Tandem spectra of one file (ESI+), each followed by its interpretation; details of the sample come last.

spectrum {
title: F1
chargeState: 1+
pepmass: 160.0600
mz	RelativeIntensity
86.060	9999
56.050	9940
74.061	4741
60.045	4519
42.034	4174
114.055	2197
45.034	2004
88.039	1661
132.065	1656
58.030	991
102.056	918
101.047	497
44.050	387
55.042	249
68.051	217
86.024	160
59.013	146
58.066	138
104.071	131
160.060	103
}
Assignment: Composition C6H10NO4+; not identified further. Class: Carboxylic acids and derivatives. RT = 2099 s.
Peak formulas, by exact mass: 42.034 = C2H4N+; 45.034 = C2H5O+; 56.050 = C3H6N+; 58.030 = C2H4NO+; 60.045 = C2H6NO+; 74.061 = C3H8NO+ loss of C3H2O3; 86.060 = C4H8NO+ loss of C2H2O3; 88.039 = C3H6NO2+ loss of C3H4O2; 102.056 = C4H8NO2+ loss of C2H2O2; 114.055 = C5H8NO2+ loss of CH2O2; 132.065 = C5H10NO3+ loss of CO; 160.060 = C6H10NO4+ precursor

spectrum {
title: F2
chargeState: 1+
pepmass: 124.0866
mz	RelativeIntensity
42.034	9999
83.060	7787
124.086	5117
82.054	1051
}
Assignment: Composition C6H10N3+; not identified further. RT = 2127 s.
Peak formulas, by exact mass: 42.034 = C2H4N+ loss of C4H6N2; 83.060 = C4H7N2+ loss of C2H3N; 124.086 = C6H10N3+ precursor

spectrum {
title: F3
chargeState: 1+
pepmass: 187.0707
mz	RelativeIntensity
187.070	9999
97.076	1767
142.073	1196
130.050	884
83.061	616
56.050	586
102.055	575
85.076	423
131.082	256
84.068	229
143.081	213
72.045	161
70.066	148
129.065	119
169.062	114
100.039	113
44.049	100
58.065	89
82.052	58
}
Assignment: Composition C7H11N2O4+; not identified further. Class: Carboxylic acids and derivatives. RT = 2080 s.
Peak formulas, by exact mass: 44.049 = C2H6N+; 56.050 = C3H6N+; 58.065 = C3H8N+; 70.066 = C4H8N+; 72.045 = C3H6NO+; 83.061 = C4H7N2+; 85.076 = C4H9N2+; 97.076 = C5H9N2+ loss of C2H2O4; 100.039 = C4H6NO2+ loss of C3H5NO2; 102.055 = C4H8NO2+ loss of C3H3NO2; 129.065 = C5H9N2O2+ loss of C2H2O2; 130.050 = C5H8NO3+ loss of C2H3NO; 131.082 = C5H11N2O2+ loss of C2O2; 143.081 = C6H11N2O2+ loss of CO2; 169.062 = C7H9N2O3+ loss of H2O; 187.070 = C7H11N2O4+ precursor

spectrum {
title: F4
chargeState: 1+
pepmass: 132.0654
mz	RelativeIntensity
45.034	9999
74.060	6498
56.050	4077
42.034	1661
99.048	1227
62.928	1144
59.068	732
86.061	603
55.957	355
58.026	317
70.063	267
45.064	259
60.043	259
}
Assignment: Likely formula C5H9NO3 ([M+H]+, ion C5H10NO3+). RT = 2106 s.
Peak formulas, by exact mass: 42.034 = C2H4N+ loss of C3H6O3; 45.034 = C2H5O+ loss of C3H5NO2; 56.050 = C3H6N+ loss of C2H4O3; 74.060 = C3H8NO+ loss of C2H2O2; 86.061 = C4H8NO+ loss of CH2O2
Possible structures for C5H9NO3 [M+H]+ (probability): 3-(2-hydroxyethyl)-1,3-oxazolidin-5-one, O=C1CN(CCO)CO1 (0.06); 2-(1,3-oxazolidin-3-yl)acetic acid, O=C(O)CN1CCOC1 (0.06); none of these (0.88)

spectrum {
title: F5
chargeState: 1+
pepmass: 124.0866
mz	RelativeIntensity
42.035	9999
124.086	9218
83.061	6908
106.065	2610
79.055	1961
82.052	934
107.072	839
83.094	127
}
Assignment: Composition C6H10N3+; not identified further. RT = 2159 s.
Peak formulas, by exact mass: 42.035 = C2H4N+ loss of C4H6N2; 83.061 = C4H7N2+ loss of C2H3N; 124.086 = C6H10N3+ precursor

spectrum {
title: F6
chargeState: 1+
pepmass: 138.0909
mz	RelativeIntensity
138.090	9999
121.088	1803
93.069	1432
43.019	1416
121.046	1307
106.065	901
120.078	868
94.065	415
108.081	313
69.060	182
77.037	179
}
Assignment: Composition C8H12NO+; not identified further. RT = 2133 s.
Peak formulas, by exact mass: 43.019 = C2H3O+ loss of C6H9N; 77.037 = C6H5+ loss of C2H7NO; 93.069 = C7H9+ loss of CH3NO; 94.065 = C6H8N+ loss of C2H4O; 106.065 = C7H8N+ loss of CH4O; 108.081 = C7H10N+ loss of CH2O; 138.090 = C8H12NO+ precursor
Possible structures for C8H11NO [M+H]+ (probability): 3,4,5-trimethyl-1-oxidopyridin-1-ium, Cc1c[n+]([O-])cc(C)c1C (0.19); 2-(3H-azepin-6-yl)ethanol, OCCC1=CN=CCC=C1 (0.05); CC1=CC=C(C=NO)CC1 (0.05); 2,3,4-trimethyl-1-oxidopyridin-1-ium, Cc1cc[n+]([O-])c(C)c1C (0.04); 2,3,5-trimethyl-1-oxidopyridin-1-ium, Cc1cc(C)c(C)[n+]([O-])c1 (0.03); none of these (0.64)

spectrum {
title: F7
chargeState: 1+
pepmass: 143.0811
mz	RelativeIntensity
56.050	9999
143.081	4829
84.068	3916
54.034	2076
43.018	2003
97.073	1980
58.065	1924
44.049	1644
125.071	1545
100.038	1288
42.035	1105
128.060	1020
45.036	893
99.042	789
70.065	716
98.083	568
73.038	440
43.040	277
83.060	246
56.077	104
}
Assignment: Likely formula C6H10N2O2 ([M+H]+, ion C6H11N2O2+). RT = 2086 s.
Peak formulas, by exact mass: 42.035 = C2H4N+; 43.018 = C2H3O+; 44.049 = C2H6N+ loss of C4H5NO2; 54.034 = C3H4N+ loss of C3H7NO2; 56.050 = C3H6N+ loss of C3H5NO2; 58.065 = C3H8N+ loss of C3H3NO2; 70.065 = C4H8N+ loss of C2H3NO2; 73.038 = C2H5N2O+ loss of C4H6O; 100.038 = C4H6NO2+ loss of C2H5N; 125.071 = C6H9N2O+ loss of H2O; 143.081 = C6H11N2O2+ precursor

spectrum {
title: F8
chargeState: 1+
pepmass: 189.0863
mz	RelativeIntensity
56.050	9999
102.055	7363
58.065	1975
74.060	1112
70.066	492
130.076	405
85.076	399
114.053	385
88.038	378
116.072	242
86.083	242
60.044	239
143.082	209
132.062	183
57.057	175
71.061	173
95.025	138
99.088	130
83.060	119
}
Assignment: Likely formula C7H12N2O4 ([M+H]+, ion C7H13N2O4+). Class: Carboxylic acids and derivatives. RT = 2077 s.
Peak formulas, by exact mass: 56.050 = C3H6N+; 58.065 = C3H8N+; 70.066 = C4H8N+; 74.060 = C3H8NO+; 102.055 = C4H8NO2+ loss of C3H5NO2
Possible structures for C7H12N2O4 [M+H]+ (probability): 2-[3-(carboxymethyl)imidazolidin-1-yl]acetic acid, O=C(O)CN1CCN(CC(=O)O)C1 (0.15); none of these (0.85)

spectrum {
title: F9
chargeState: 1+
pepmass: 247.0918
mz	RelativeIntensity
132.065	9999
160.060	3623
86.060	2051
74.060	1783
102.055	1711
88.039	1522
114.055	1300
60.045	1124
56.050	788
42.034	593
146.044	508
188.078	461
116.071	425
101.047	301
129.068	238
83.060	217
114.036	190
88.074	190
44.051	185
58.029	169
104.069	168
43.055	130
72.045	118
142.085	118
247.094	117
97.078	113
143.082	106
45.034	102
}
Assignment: Composition C9H15N2O6+; not identified further. RT = 2073 s.
Peak formulas, by exact mass: 42.034 = C2H4N+; 56.050 = C3H6N+; 60.045 = C2H6NO+; 74.060 = C3H8NO+; 86.060 = C4H8NO+; 88.039 = C3H6NO2+; 102.055 = C4H8NO2+; 114.055 = C5H8NO2+; 116.071 = C5H10NO2+; 132.065 = C5H10NO3+; 146.044 = C5H8NO4+; 160.060 = C6H10NO4+ loss of C3H5NO2; 247.094 = C9H15N2O6+ precursor
Possible structures (probability): O=C(O)CN(CO)CCN(CC(=O)O)CC(=O)O as [M+H-H2O]+ (0.17); C=[N+](CCN(CC(=O)O)CC(=O)O)CC(=O)O as [M]+ (0.06); none of these (0.77)

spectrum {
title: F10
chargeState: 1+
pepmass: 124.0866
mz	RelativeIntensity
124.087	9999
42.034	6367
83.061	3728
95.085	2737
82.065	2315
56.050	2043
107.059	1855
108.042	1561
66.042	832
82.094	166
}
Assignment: Composition C6H10N3+; not identified further. RT = 2160 s.
Peak formulas, by exact mass: 42.034 = C2H4N+ loss of C4H6N2; 56.050 = C3H6N+ loss of C3H4N2; 82.065 = C5H8N+ loss of CH2N2; 83.061 = C4H7N2+ loss of C2H3N; 124.087 = C6H10N3+ precursor

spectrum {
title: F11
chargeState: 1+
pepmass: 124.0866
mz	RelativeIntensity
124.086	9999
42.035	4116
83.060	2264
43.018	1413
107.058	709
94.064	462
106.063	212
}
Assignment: Composition C6H10N3+; not identified further. RT = 2125 s.
Peak formulas, by exact mass: 42.035 = C2H4N+ loss of C4H6N2; 83.060 = C4H7N2+ loss of C2H3N; 124.086 = C6H10N3+ precursor

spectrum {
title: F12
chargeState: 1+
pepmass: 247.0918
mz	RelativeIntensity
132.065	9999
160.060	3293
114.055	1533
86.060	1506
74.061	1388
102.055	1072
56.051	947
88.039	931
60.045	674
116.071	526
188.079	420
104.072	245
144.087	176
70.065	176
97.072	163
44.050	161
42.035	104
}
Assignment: Composition C9H15N2O6+; not identified further. Class: Carboxylic acids and derivatives. RT = 2075 s.
Peak formulas, by exact mass: 56.051 = C3H6N+; 60.045 = C2H6NO+; 74.061 = C3H8NO+; 86.060 = C4H8NO+; 88.039 = C3H6NO2+; 102.055 = C4H8NO2+; 114.055 = C5H8NO2+; 116.071 = C5H10NO2+; 132.065 = C5H10NO3+; 160.060 = C6H10NO4+ loss of C3H5NO2
Possible structures (probability): O=C(O)CN(CO)CCN(CC(=O)O)CC(=O)O as [M+H-H2O]+ (0.17); C=[N+](CCN(CC(=O)O)CC(=O)O)CC(=O)O as [M]+ (0.06); none of these (0.77)

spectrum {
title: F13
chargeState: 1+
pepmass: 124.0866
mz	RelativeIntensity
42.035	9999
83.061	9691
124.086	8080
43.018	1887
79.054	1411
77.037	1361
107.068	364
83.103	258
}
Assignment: Composition C6H10N3+; not identified further. RT = 2193 s.
Peak formulas, by exact mass: 42.035 = C2H4N+ loss of C4H6N2; 83.061 = C4H7N2+ loss of C2H3N; 124.086 = C6H10N3+ precursor

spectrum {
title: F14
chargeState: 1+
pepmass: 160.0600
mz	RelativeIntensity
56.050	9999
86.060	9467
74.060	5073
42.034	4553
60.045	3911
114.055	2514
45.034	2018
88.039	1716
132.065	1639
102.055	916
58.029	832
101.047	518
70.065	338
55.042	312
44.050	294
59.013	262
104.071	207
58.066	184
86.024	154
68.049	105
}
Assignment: Composition C6H10NO4+; not identified further. Class: Carboxylic acids and derivatives. RT = 2097 s.
Peak formulas, by exact mass: 42.034 = C2H4N+; 45.034 = C2H5O+; 56.050 = C3H6N+; 58.029 = C2H4NO+; 60.045 = C2H6NO+; 74.060 = C3H8NO+ loss of C3H2O3; 86.060 = C4H8NO+ loss of C2H2O3; 88.039 = C3H6NO2+ loss of C3H4O2; 102.055 = C4H8NO2+ loss of C2H2O2; 114.055 = C5H8NO2+ loss of CH2O2; 132.065 = C5H10NO3+ loss of CO

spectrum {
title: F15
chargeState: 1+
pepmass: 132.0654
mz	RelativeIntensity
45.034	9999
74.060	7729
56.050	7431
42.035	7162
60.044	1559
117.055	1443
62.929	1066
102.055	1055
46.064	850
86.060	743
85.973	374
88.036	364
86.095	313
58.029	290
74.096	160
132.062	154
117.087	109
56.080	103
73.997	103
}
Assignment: Composition C5H10NO3+; not identified further. RT = 2103 s.
Peak formulas, by exact mass: 42.035 = C2H4N+ loss of C3H6O3; 45.034 = C2H5O+ loss of C3H5NO2; 46.064 = C2H8N+ loss of C3H2O3; 56.050 = C3H6N+ loss of C2H4O3; 60.044 = C2H6NO+ loss of C3H4O2; 74.060 = C3H8NO+ loss of C2H2O2; 86.060 = C4H8NO+ loss of CH2O2; 102.055 = C4H8NO2+ loss of CH2O

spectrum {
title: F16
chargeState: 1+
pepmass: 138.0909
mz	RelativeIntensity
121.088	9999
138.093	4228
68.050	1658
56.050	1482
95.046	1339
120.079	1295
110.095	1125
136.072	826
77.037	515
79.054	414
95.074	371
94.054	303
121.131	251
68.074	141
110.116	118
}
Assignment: Composition C8H12NO+; not identified further. RT = 2130 s.
Peak formulas, by exact mass: 56.050 = C3H6N+ loss of C5H6O; 68.050 = C4H6N+ loss of C4H6O; 77.037 = C6H5+ loss of C2H7NO; 79.054 = C6H7+ loss of C2H5NO
Possible structures (probability): 2,4,6-Trimethylpyridine 1-oxide, Cc1cc(C)[n+]([O-])c(C)c1 as [M+H]+ (0.09); 1-hydroxy-2,4,5-trimethylpyridin-1-ium, Cc1cc(C)[n+](O)cc1C as [M]+ (0.05); 1-hydroxy-3,4,5-trimethylpyridin-1-ium, Cc1c[n+](O)cc(C)c1C as [M]+ (0.05); none of these (0.81)

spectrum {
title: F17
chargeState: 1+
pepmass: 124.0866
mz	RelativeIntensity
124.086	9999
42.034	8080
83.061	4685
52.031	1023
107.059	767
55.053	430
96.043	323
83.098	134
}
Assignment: Composition C6H10N3+; not identified further. RT = 2191 s.
Peak formulas, by exact mass: 42.034 = C2H4N+ loss of C4H6N2; 55.053 = C4H7+ loss of C2H3N3; 83.061 = C4H7N2+ loss of C2H3N; 124.086 = C6H10N3+ precursor

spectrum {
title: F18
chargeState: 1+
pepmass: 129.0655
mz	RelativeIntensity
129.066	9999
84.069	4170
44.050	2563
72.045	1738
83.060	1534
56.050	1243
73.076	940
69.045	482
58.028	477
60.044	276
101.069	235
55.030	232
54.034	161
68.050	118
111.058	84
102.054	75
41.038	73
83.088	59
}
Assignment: Likely formula C5H8N2O2 ([M+H]+, ion C5H9N2O2+). RT = 2087 s.
Peak formulas, by exact mass: 44.050 = C2H6N+ loss of C3H3NO2; 55.030 = C2H3N2+ loss of C3H6O2; 56.050 = C3H6N+ loss of C2H3NO2; 58.028 = C2H4NO+ loss of C3H5NO; 60.044 = C2H6NO+ loss of C3H3NO; 69.045 = C3H5N2+ loss of C2H4O2; 72.045 = C3H6NO+ loss of C2H3NO; 73.076 = C3H9N2+ loss of C2O2; 83.060 = C4H7N2+ loss of CH2O2; 129.066 = C5H9N2O2+ precursor
Possible structures for C5H8N2O2 [M+H]+ (probability): 2-(4,5-dihydroimidazol-1-yl)acetic acid, O=C(O)CN1C=NCC1 (in silico) (0.13); 1,2,3,6-tetrahydropyrazine-5-carboxylic acid, O=C(O)C1=NCCNC1 (0.05); 3-methyl-4,5-dihydroimidazole-4-carboxylic acid, CN1C=NCC1C(=O)O (0.04); 1-methyl-4,5-dihydroimidazole-4-carboxylic acid, CN1C=NC(C(=O)O)C1 (0.04); none of these (0.74)

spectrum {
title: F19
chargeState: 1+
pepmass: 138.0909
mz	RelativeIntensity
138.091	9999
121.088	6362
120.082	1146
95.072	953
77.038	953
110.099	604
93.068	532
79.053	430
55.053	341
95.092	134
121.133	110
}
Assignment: Likely formula C8H11NO ([M+H]+, ion C8H12NO+). RT = 2174 s.
Peak formulas, by exact mass: 55.053 = C4H7+ loss of C4H5NO; 77.038 = C6H5+ loss of C2H7NO; 120.082 = C8H10N+ loss of H2O; 138.091 = C8H12NO+ precursor
Possible structures (probability): 2,4,6-Trimethylpyridine 1-oxide, Cc1cc(C)[n+]([O-])c(C)c1 as [M+H]+ (0.25); 1-hydroxy-2,4,5-trimethylpyridin-1-ium, Cc1cc(C)[n+](O)cc1C as [M]+ (0.13); 1-hydroxy-2,3,6-trimethylpyridin-1-ium, Cc1ccc(C)[n+](O)c1C as [M]+ (0.09); 1-hydroxy-2,3,4-trimethylpyridin-1-ium, Cc1cc[n+](O)c(C)c1C as [M]+ (0.07); 2,3,5-trimethyl-1-oxidopyridin-1-ium, Cc1cc(C)c(C)[n+]([O-])c1 as [M+H]+ (0.04); none of these (0.42)

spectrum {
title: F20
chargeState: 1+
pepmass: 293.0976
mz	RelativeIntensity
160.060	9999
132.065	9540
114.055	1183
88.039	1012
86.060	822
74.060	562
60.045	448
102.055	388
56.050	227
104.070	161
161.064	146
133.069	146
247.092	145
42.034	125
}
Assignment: [M+H]+, C10H16N2O8, O=C(O)CN(CCN(CC(=O)O)CC(=O)O)CC(=O)O, EDTA [level 2]. RT = 2092 s.
Peak formulas, by exact mass: 56.050 = C3H6N+; 60.045 = C2H6NO+; 74.060 = C3H8NO+; 86.060 = C4H8NO+; 88.039 = C3H6NO2+; 102.055 = C4H8NO2+; 104.070 = C4H10NO2+; 114.055 = C5H8NO2+; 132.065 = C5H10NO3+; 160.060 = C6H10NO4+ (piece *CCN(CC(=O)O)CC(=O)O); 247.092 = C9H15N2O6+ loss of CH2O2

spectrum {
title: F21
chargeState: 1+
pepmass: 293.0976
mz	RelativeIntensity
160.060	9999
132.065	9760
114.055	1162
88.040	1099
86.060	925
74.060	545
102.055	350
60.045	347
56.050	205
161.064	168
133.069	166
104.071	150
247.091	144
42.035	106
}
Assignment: Level 2: EDTA | C10H16N2O8 | [M+H]+ | OC(=O)CN(CCN(CC(=O)O)CC(=O)O)CC(=O)O. Belongs to Carboxylic acids and derivatives. RT = 2095 s.
Peak formulas, by exact mass: 56.050 = C3H6N+; 60.045 = C2H6NO+; 74.060 = C3H8NO+; 86.060 = C4H8NO+; 88.040 = C3H6NO2+; 102.055 = C4H8NO2+; 104.071 = C4H10NO2+; 114.055 = C5H8NO2+; 132.065 = C5H10NO3+; 160.060 = C6H10NO4+ (piece *CCN(CC(=O)O)CC(=O)O); 247.091 = C9H15N2O6+ loss of CH2O2

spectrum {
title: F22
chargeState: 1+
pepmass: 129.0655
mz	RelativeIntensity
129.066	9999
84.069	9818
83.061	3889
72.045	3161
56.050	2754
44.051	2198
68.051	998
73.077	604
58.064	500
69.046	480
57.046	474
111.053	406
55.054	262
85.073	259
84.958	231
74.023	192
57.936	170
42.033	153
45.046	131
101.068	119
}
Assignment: Likely formula C5H8N2O2 ([M+H]+, ion C5H9N2O2+). Class: Carboxylic acids and derivatives. RT = 2089 s.
Peak formulas, by exact mass: 44.051 = C2H6N+ loss of C3H3NO2; 56.050 = C3H6N+ loss of C2H3NO2; 57.046 = C2H5N2+ loss of C3H4O2; 58.064 = C3H8N+ loss of C2HNO2; 68.051 = C4H6N+ loss of CH3NO2; 69.046 = C3H5N2+ loss of C2H4O2; 72.045 = C3H6NO+ loss of C2H3NO; 73.077 = C3H9N2+ loss of C2O2; 83.061 = C4H7N2+ loss of CH2O2; 129.066 = C5H9N2O2+ precursor
Possible structures for C5H8N2O2 [M+H]+ (probability): 2-(4,5-dihydroimidazol-1-yl)acetic acid, O=C(O)CN1C=NCC1 (in silico) (0.13); 1,2,3,6-tetrahydropyrazine-5-carboxylic acid, O=C(O)C1=NCCNC1 (0.05); 3-methyl-4,5-dihydroimidazole-4-carboxylic acid, CN1C=NCC1C(=O)O (0.04); 1-methyl-4,5-dihydroimidazole-4-carboxylic acid, CN1C=NC(C(=O)O)C1 (0.04); none of these (0.74)

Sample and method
Organism or sample type: Homo sapiens
Mass spectrometer: 6545 Q-TOF LC/MS
Study: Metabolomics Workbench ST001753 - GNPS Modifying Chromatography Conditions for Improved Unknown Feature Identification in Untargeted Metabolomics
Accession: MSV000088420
